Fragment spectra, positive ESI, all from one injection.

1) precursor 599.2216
s (over 20%)	100.0747 [C5H10NO+] / 222.0897 [C15H12NO+] / 240.1213 [C12H18NO4+] / 283.1424 [C17H19N2O2+] / 423.1891 [C24H27N2O5+]
m (5 to 20%)	107.9658 / 196.0748 [C13H10NO+] / 196.0956 [C10H14NO3+] / 222.1117 [C12H16NO3+] / 599.2204 [precursor]
w (up to 5%)	56.0489 / 86.0591 / 184.0747 / 194.0958 / 210.0892
Which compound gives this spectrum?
C30H35N2O11+; most likely C30H34N2O11 as [M+H]+. No structure assigned. Confidence 0.96. Eluted at 10.6 min.
Candidates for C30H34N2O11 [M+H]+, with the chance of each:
  COc1cc(OC2OC(C(=O)O)C(O)C(O)C2O)ccc1OCCNCC(O)COc1cccc2[nH]c3ccccc3c12 (in silico), p=0.05
  COc1ccc(OC2OC(C(=O)O)C(O)C(O)C2O)cc1OCCNCC(O)COc1cccc2[nH]c3ccccc3c12 (in silico), p=0.03
  COc1ccc(O)cc1OCCNCC(COc1cccc2[nH]c3ccccc3c12)OC1OC(C(=O)O)C(O)C(O)C1O (in silico), p=0.03
  none of these, p=0.89

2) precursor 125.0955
s (over 20%)	55.0174 [C3H3O+ (loss of C5H10)] / 55.0538 [C4H7+ (loss of C4H6O)] / 56.9643 / 69.0329 [C4H5O+ (loss of C4H8)] / 79.0535 [C6H7+ (loss of C2H6O)] / 83.0484 [C5H7O+ (loss of C3H6)] / 96.0674 / 97.0068 / 97.0752 / 111.0224 / 125.0951 [precursor]
m (5 to 20%)	60.9572 / 60.9860 / 67.0536 [C5H7+ (loss of C3H6O)] / 69.0692 [C5H9+ (loss of C3H4O)] / 78.9963 / 81.0691 [C6H9+ (loss of C2H4O)] / 91.0533 [C7H7+ (loss of CH6O)] / 95.0482 [C6H7O+ (loss of C2H6)] / 97.0275 / 97.0640 [C6H9O+ (loss of C2H4)] / 107.0847 [C8H11+ (loss of H2O)]
Best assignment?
Composition C8H13O+; not identified further. Possibly formed in the source. Confidence 0.95. Eluted at 6.8 min.

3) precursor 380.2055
s (over 20%)	85.0276 [C4H5O2+] / 145.1001 [C11H13+] / 275.1265 [C16H19O4+] / 380.2047 [precursor]
m (5 to 20%)	60.0803 [C3H10N+] / 117.0684 [C9H9+] / 144.1009 [C7H14NO2+] / 164.9199 / 173.0944 [C12H13O+] / 191.1051 [C12H15O2+]
w (up to 5%)	51.0344 / 351.4304 / 363.3154
Best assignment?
C20H30NO6+; most likely C20H29NO6 as [M+H]+. No structure assigned. Class: Fatty Acyls. Confidence 0.96. Eluted at 11.3 min.
Candidates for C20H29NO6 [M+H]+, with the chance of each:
  CC(Cc1ccc(C(C)C(=O)O)cc1)C(=O)OC(CC(=O)[O-])C[N+](C)(C)C (in silico), p=0.12
  CC(Cc1ccc(C(C)C(=O)OC(CC(=O)[O-])C[N+](C)(C)C)cc1)C(=O)O (in silico), p=0.06
  none of these, p=0.82

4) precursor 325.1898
s (over 20%)	325.1897 [precursor]
m (5 to 20%)	67.0536 [C5H7+] / 75.0254 / 81.0691 [C6H9+] / 93.0358 / 95.0849 [C7H11+] / 110.0959 [C7H12N+] / 160.0746 [C10H10NO+] / 172.0745 [C11H10NO+] / 184.0748 [C12H10NO+] / 253.1308 [C16H17N2O+ (loss of C4H8O)] / 279.1470 [C18H19N2O+ (loss of C2H6O)] / 307.1792 [C20H23N2O+ (loss of H2O)] / 311.1868
w (up to 5%)	99.8801 / 306.2611
Best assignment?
Level 4: C20H25N2O2+. Eluted at 9.6 min.

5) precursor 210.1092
s (over 20%)	70.0645 [C4H8N+]
m (5 to 20%)	55.0173 [C3H3O+] / 55.0538 [C4H7+] / 56.9644 / 57.0697 [C4H9+] / 67.0536 [C5H7+] / 69.0692 [C5H9+] / 71.0484 [C4H7O+] / 81.0692 [C6H9+] / 84.9589 / 86.0957 [C5H12N+] / 91.0536 [C7H7+] / 93.0693 [C7H9+] / 95.0481 [C6H7O+] / 95.0849 [C7H11+] / 114.0905 [C6H12NO+ (loss of C3H5NaO2)] / 137.0587 [C8H9O2+ (loss of CH8NNaO)] / 138.1267 / 154.0724 / 155.0842 / 183.1478
w (up to 5%)	126.0888 [C5H13NNaO+ (loss of C4H4O2)]
Identity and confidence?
Composition C9H17NNaO3+; not identified further. This ion alone may not settle the call. Confidence 0.97. Eluted at 10.1 min.

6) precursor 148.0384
s (over 20%)	92.0487 [C6H6N+ (loss of C2O2)] / 120.0435 [C7H6NO+ (loss of CO)] / 148.0383 [precursor]
m (5 to 20%)	58.9945 / 65.0380 [C5H5+ (loss of C3HNO2)] / 77.0379 [C6H5+ (loss of C2HNO2)] / 84.0801 / 95.0484 / 105.0438 / 120.0799 / 130.0278 / 130.0390 / 133.0513
w (up to 5%)	58.0645 / 80.0488 / 85.0101 / 88.0754 / 91.0534 / 102.0908 / 103.0535 / 106.0642 / 130.0640
What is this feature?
C8H6NO2+; most likely C8H5NO2 as [M+H]+. No structure assigned. Confidence 0.91. Eluted at 6.5 min.
Candidates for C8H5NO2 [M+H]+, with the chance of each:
  Isatin, O=C1C(O)=Nc2ccccc21, p=0.31
  Phthalimide, O=C1N=C(O)c2ccccc21, p=0.14
  none of these, p=0.55

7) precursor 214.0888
s (over 20%)	136.0749 [C8H10NO+ (loss of C2H6OS)] / 151.0984 [C9H13NO+•]
m (5 to 20%)	121.0879 [C8H11N+•] / 122.0956 [C8H12N+ (loss of C2H4O2S)] / 150.0906 [C9H12NO+ (loss of CH4OS)]
w (up to 5%)	70.0646 / 71.0486 / 82.0645 / 84.9589 / 112.0750
What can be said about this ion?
C10H16NO2S+; most likely C10H15NO2S as [M+H]+. No structure assigned. Class: Pyridines and derivatives. Confidence 0.96. Eluted at 6.2 min.
Candidates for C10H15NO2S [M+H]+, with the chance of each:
  4-methoxy-3,5-dimethyl-2-(methylsulfinylmethyl)pyridine, COc1c(C)cnc(CS(C)=O)c1C, p=0.45
  none of these, p=0.55

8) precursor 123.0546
s (over 20%)	55.0287 [C2H3N2+ (loss of C4H4O)] / 67.0285 [C3H3N2+ (loss of C3H4O)] / 69.0442 [C3H5N2+ (loss of C3H2O)] / 96.0549
m (5 to 20%)	96.0437 [C5H6NO+ (loss of HCN)] / 97.0389 [C4H5N2O+ (loss of C2H2)] / 112.0385
w (up to 5%)	54.0334 / 70.0282 [C3H4NO+ (loss of C3H3N)] / 81.0521
Which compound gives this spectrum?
Composition C6H7N2O+; not identified further. Confidence 0.98. Eluted at 7.0 min.

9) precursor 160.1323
s (over 20%)	55.0174 [C3H3O+] / 55.0538 [C4H7+] / 83.0848 [C6H11+ (loss of C2H7NO2)] / 97.1004 [C7H13+ (loss of CH5NO2)] / 124.1112 [C8H14N+ (loss of 2 H2O)] / 142.1217 [C8H16NO+ (loss of H2O)]
m (5 to 20%)	57.0694 [C4H9+] / 59.0487 [C3H7O+] / 68.0489 [C4H6N+ (loss of C4H12O2)] / 69.0329 [C4H5O+ (loss of C4H13NO)] / 69.0693 [C5H9+ (loss of C3H9NO2)] / 107.0847 [C8H11+ (loss of 2 H2O + NH3)] / 118.0643 / 125.0952 [C8H13O+ (loss of H2O + NH3)] / 132.0799
w (up to 5%)	79.0536 [C6H7+ (loss of C2H11NO2)] / 81.0692 [C6H9+ (loss of C2H9NO2)] / 82.0644 [C5H8N+ (loss of C3H10O2)] / 117.0564 / 130.0642 / 143.1057 [C8H15O2+ (loss of NH3)] / 160.1322 [precursor]
Which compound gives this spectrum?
[M+H]+, C8H17NO2, CC(C)CC(CN)CC(=O)O, Pregabalin [level 2]. Class: Organic acids and derivatives / Carboxylic acids and derivatives. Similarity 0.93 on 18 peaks. Eluted at 6.8 min.

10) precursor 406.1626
s (over 20%)	192.0758 [C9H10N3O2+] / 210.0864 [C9H12N3O3+] / 406.1624 [precursor]
m (5 to 20%)	136.0499 [C6H6N3O+] / 164.0446 [C7H6N3O2+] / 164.0810 [C8H10N3O+] / 182.0552 [C7H8N3O3+] / 182.0914 [C8H12N3O2+]
w (up to 5%)	139.0489 / 154.0598 / 181.0835 / 194.0604 / 197.0844 / 209.0829
Which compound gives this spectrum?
C19H25ClN5O3+; most likely C19H24ClN5O3 as [M+H]+. No structure assigned. Class: Diazinanes. Confidence 0.98. Eluted at 9.5 min.
Candidates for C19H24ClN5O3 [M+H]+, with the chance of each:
  O=c1n(CCCN2CCN(c3cccc(Cl)c3)CC2)nc2n1C=CC(O)C2O, p=0.13
  none of these, p=0.87

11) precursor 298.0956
s (over 20%)	136.0608 [C5H6N5+ protonated adenine]
m (5 to 20%)	61.0102 [C2H5S+] / 84.9589 / 284.0297
w (up to 5%)	75.0256 / 145.0306 / 286.0445
What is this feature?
C11H15N5O3S, seen as [M+H]+; assigned to 5'-methylthioadenosine, CSCC1OC(n2cnc3c(N)ncnc32)C(O)C1O. Class: 5'-deoxyribonucleosides. Confidence 0.93. Eluted at 7.1 min.
Candidates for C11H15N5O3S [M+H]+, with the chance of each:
  5'-methylthioadenosine, CSCC1OC(n2cnc3c(N)ncnc32)C(O)C1O, p=0.93
  none of these, p=0.07

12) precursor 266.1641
s (over 20%)	72.0801 [C4H10N+] / 195.0905 [C13H11N2+ (loss of C4H9N)] / 266.1638 [precursor]
m (5 to 20%)	209.1062 [C14H13N2+ (loss of C3H7N)]
w (up to 5%)	84.9589 / 223.1218 [C15H15N2+ (loss of C2H5N)] / 235.1218 [C16H15N2+ (loss of CH5N)]
What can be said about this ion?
Level 2: Mirtazapine | C17H19N3 | [M+H]+ | C12CN(C)CCN1c1ncccc1Cc1ccccc12. Compound class: Piperazinoazepines. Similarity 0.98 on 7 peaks. Eluted at 9.5 min.

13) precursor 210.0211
s (over 20%)	164.0158 [C8H6NOS+ (loss of CH2O2)] / 192.0107 [C9H6NO2S+ (loss of H2O)] / 210.0212 [precursor]
m (5 to 20%)	136.0210 [C7H6NS+ (loss of C2H2O3)] / 194.0959
w (up to 5%)	56.9645 / 84.9591 / 123.0525 / 133.0879
Annotation?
C9H8NO3S+; most likely C9H7NO3S as [M+H]+. No structure assigned. Confidence 0.95. Eluted at 9.1 min.
Candidates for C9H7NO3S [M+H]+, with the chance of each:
  2-(2-oxo-1,3-benzothiazol-3-yl)acetic acid, O=C(O)Cn1c(=O)sc2ccccc21, p=0.25
  none of these, p=0.75

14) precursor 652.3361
s (over 20%)	89.0589 [C4H9O2+] / 133.0849 [C6H13O3+]
m (5 to 20%)	71.0157 / 73.0462 / 80.9474 / 87.0431 [C4H7O2+] / 91.0569 / 107.9659 / 177.1110 [C8H17O4+] / 177.9024 / 188.7952 / 261.0716 / 314.3101 / 459.2745 / 534.4952
Identity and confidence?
C26H54NO17+; most likely C26H50O17 as [M+NH4]+. No structure assigned. Class: Organooxygen compounds. Confidence 0.94. Eluted at 9.6 min.
Candidates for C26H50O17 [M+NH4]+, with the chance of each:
  O=C(O)C1OC(OCCOCCOCCOCCOCCOCCOCCOCCOCCOCCO)C(O)C(O)C1O (in silico), p=0.15
  none of these, p=0.85

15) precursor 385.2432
s (over 20%)	70.0645 [C4H8N+] / 72.0801 [C4H10N+] / 97.0640 [C6H9O+] / 109.0639 [C7H9O+] / 155.0805 [C7H11N2O2+] / 254.1486 [C12H20N3O3+]
m (5 to 20%)	57.0694 [C4H9+] / 69.0692 [C5H9+] / 81.0696 [C6H9+] / 83.0847 [C6H11+] / 95.0848 [C7H11+] / 97.1001 [C7H13+] / 121.0999 [C9H13+] / 123.0792 [C8H11O+] / 127.0857 [C6H11N2O+] / 129.1014 [C6H13N2O+] / 135.1158 [C10H15+] / 149.1311 [C11H17+] / 209.1136 / 226.1527 [C11H20N3O2+] / 231.1695 [C11H23N2O3+] / 367.3348
Best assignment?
C18H33N4O5+; most likely C18H32N4O5 as [M+H]+. No structure assigned. Class: Polypeptides. Confidence 0.98. Eluted at 9.0 min.

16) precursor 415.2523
s (over 20%)	89.0587 [C4H9O2+] / 133.0847 [C6H13O3+]
m (5 to 20%)	73.0460 / 87.0431 [C4H7O2+] / 91.0564 / 177.1107 [C8H17O4+] / 344.9747
Best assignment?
C18H38O10, seen as [M+H]+; assigned to Nonaethylene glycol, OCCOCCOCCOCCOCCOCCOCCOCCOCCO. Class: Organooxygen compounds. Confidence 0.91. Eluted at 9.8 min.
Candidates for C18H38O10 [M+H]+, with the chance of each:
  Nonaethylene glycol, OCCOCCOCCOCCOCCOCCOCCOCCOCCO, p=0.91
  none of these, p=0.09

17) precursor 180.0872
s (over 20%)	110.0341 [C4H4N3O+ (loss of C3H6N2)] / 180.0871 [precursor]
m (5 to 20%)	71.0597 [C3H7N2+] / 135.0294 [C5H3N4O+ (loss of C2H7N)] / 137.0815 [C6H9N4+ (loss of HNCO)] / 153.0399
w (up to 5%)	55.0286 [C2H3N2+] / 79.0537 / 82.0393 [C3H4N3+ (loss of C4H6N2O)] / 101.9494 / 106.0642 / 108.0437 / 120.0799 / 122.0583 / 128.0447 / 134.0593 / 134.0958 / 152.0697 / 162.0768 [C7H8N5+ (loss of H2O)] / 162.0910 / 163.0609 [C7H7N4O+ (loss of NH3)] / 165.0645
Which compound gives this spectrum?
C7H10N5O+; most likely C7H9N5O as [M+H]+. No structure assigned. Class: Imidazopyrimidines. Confidence 0.97. Eluted at 6.2 min.
Candidates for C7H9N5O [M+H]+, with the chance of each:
  CN(C)c1nc2nc[nH]c2c(=O)[nH]1, p=0.50
  none of these, p=0.50

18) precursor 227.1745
s (over 20%)	69.0692 [C5H9+] / 84.9590 / 96.0800 [C6H10N+] / 227.1742 [precursor]
m (5 to 20%)	55.0538 [C4H7+] / 55.9341 / 56.9645 / 57.0696 [C4H9+] / 67.0538 [C5H7+] / 71.0850 [C5H11+] / 79.0535 [C6H7+] / 81.0693 [C6H9+] / 93.0690 [C7H9+] / 95.0849 [C7H11+] / 97.1004 [C7H13+] / 101.8776 / 107.0849 [C8H11+] / 123.0797 [C8H11O+] / 166.9447 / 185.0291 / 214.9886
Best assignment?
Composition C12H23N2O2+; not identified further. Confidence 0.97. Eluted at 7.4 min.

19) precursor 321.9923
s (over 20%)	185.0142 [C12H6Cl+] / 241.0046 / 243.0195 [C14H8ClO2+ (loss of HNO2S)] / 259.0145 [C14H8ClO3+ (loss of HNOS)] / 321.9929 [precursor]
m (5 to 20%)	79.9794 / 152.0610 / 213.0092 [C13H6ClO+] / 223.0608 / 231.0195 [C13H8ClO2+ (loss of CHNO2S)] / 258.0309 / 304.9664
w (up to 5%)	148.0380 / 178.0587 / 203.0238 [C12H8ClO+] / 207.0434 / 222.0503 / 242.9912
Best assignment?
C14H9ClNO4S+; most likely C14H8ClNO4S as [M+H]+. No structure assigned. Class: Anthracenes. Confidence 0.99. Eluted at 10.6 min.
Candidates, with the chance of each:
  NS(=O)(=O)c1cc2c(cc1Cl)C(=O)c1ccccc1C2=O as [M+H]+ (in silico), p=0.17
  2-(4-chloro-3-sulfamoylbenzoyl)benzoic acid, NS(=O)(=O)c1cc(C(=O)c2ccccc2C(=O)O)ccc1Cl as [M+H-H2O]+, p=0.06
  none of these, p=0.77

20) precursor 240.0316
s (over 20%)	176.0154 [C9H6NOS+ (loss of CH2O2 + H2O)] / 204.0102 [C10H6NO2S+ (loss of 2 H2O)]
m (5 to 20%)	57.0694 / 69.0695 / 84.9589 / 91.0534 [C7H7+] / 96.0882 / 117.0054 / 148.0200 [C8H6NS+ (loss of C2H4O4)] / 208.1814 / 222.0199 [C10H8NO3S+ (loss of H2O)] / 226.0428 / 240.0315 [precursor]
w (up to 5%)	71.0155
What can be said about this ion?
C10H10NO4S+; most likely C10H9NO4S as [M+H]+. No structure assigned. Confidence 0.72. Eluted at 8.5 min.

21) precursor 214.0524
s (over 20%)	166.0853 [C9H12NO2+ (loss of OS)] / 196.0418 [C9H10NO2S+ (loss of H2O)] / 197.0497 [C9H11NO2S+•] / 214.0522 [precursor]
m (5 to 20%)	56.9643 / 82.0644 [C5H8N+] / 84.9590 / 164.0152 [C8H6NOS+ (loss of CH6O2)] / 180.0105 [C8H6NO2S+ (loss of CH6O)] / 181.0180 / 188.0378 / 206.0482
w (up to 5%)	71.0485 / 84.0800 [C5H10N+] / 156.0921 / 182.0269 / 196.0213 / 196.0735
Best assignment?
Composition C9H12NO3S+; not identified further. Confidence 0.96. Eluted at 11.1 min.

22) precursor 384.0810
s (over 20%)	81.0693 [C6H9+] / 92.0487 [C6H6N+] / 122.0592 [C7H8NO+] / 152.0697 / 184.0416 / 384.0814 [precursor]
m (5 to 20%)	95.0847 [C7H11+] / 107.0486 / 109.1000 [C8H13+] / 138.0542 / 140.0696 [C7H10NO2+] / 170.0807 / 201.0461 / 351.1019
w (up to 5%)	57.0693 / 65.0379 [C5H5+] / 107.0722 / 107.0848 / 121.1013 / 137.0470 / 247.2407 / 248.2436
What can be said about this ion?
C16H16F2N3O4S+; most likely C16H15F2N3O4S as [M+H]+. No structure assigned. Class: Benzimidazoles. Confidence 0.90. Eluted at 10.2 min.
Candidates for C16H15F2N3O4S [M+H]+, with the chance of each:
  COc1ccnc(CSn2cnc3c2CCC2=C3OC(F)(F)O2)c1OC, p=0.16
  COc1ccnc(CSc2nc3cc(OC(F)F)c(O)cc3[nH]2)c1OC (in silico), p=0.09
  Pantoprazole, COc1ccnc(CS(=O)c2nc3cc(OC(F)F)ccc3[nH]2)c1OC, p=0.04
  none of these, p=0.71

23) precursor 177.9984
s (over 20%)	58.9945 [C2H3S+] / 131.9927 [C4H6NS2+ (loss of CH2O2)] / 132.0799
m (5 to 20%)	55.9340 / 56.9644 / 74.0053 [C2H4NS+] / 84.9589 / 86.9891 [C3H3OS+ (loss of C2H5NOS)] / 104.9996 [C3H5O2S+ (loss of C2H3NS)] / 116.9691 / 117.0564 / 130.0641 / 160.0744 / 177.9980 [precursor]
w (up to 5%)	79.0537 / 80.0489 / 91.0539 / 105.0692 / 131.9499 / 136.0381 / 136.0754 / 150.0901
What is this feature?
C5H8NO2S2+; most likely C5H7NO2S2 as [M+H]+. No structure assigned. Class: Carboxylic acids and derivatives. Confidence 0.96. Eluted at 7.0 min.
Candidates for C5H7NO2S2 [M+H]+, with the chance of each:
  CSC1=NC(C(=O)O)CS1 (in silico), p=0.15
  none of these, p=0.85

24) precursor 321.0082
s (over 20%)	177.0565 [C13H7N+•] / 240.0198 [C14H7ClNO+ (loss of H3NO2S)] / 303.9816 [C14H7ClNO3S+ (loss of NH3)] / 321.0084 [precursor]
m (5 to 20%)	56.9643 / 98.9833 / 212.0247 [C13H7ClN+] / 230.0357 [C13H9ClNO+ (loss of CHNO2S)] / 241.0264
w (up to 5%)	69.0694 / 75.8818 / 107.0843 / 129.0884 / 177.0414
Best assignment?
Composition C14H10ClN2O3S+; not identified further. Class: Isoindoles and derivatives. Confidence 1.00. Eluted at 10.6 min.

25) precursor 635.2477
s (over 20%)	437.2329 / 635.2465 [precursor]
m (5 to 20%)	107.9655 / 239.0849 / 265.1011 / 283.1099 / 287.1455 / 309.1263 / 459.2132 / 617.2355 [C31H36F3N4O4S+ (loss of H2O)]
w (up to 5%)	51.9049 / 69.0047 / 116.0401 / 147.9975 / 151.0327 [C4H8FN2OS+] / 165.8274 / 195.0597 / 243.1214 / 371.1623 / 549.4776
What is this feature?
Best formula C31H37F3N4O5S as [M+H]+; not identified further. Eluted at 9.2 min.

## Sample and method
Organism or sample type: Homo sapiens
MS platform: Orbitrap Fusion Lumos
Study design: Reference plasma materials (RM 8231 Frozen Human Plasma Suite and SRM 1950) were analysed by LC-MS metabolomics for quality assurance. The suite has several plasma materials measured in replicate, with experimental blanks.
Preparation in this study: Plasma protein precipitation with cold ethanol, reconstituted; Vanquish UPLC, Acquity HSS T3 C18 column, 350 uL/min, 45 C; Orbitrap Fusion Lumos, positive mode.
Method: C18 HSS T3, positive mode
Extract: cold ethanol protein precipitation
Material: plasma (NIST RM 8231 suite)
Group: suite 1 material A
Project: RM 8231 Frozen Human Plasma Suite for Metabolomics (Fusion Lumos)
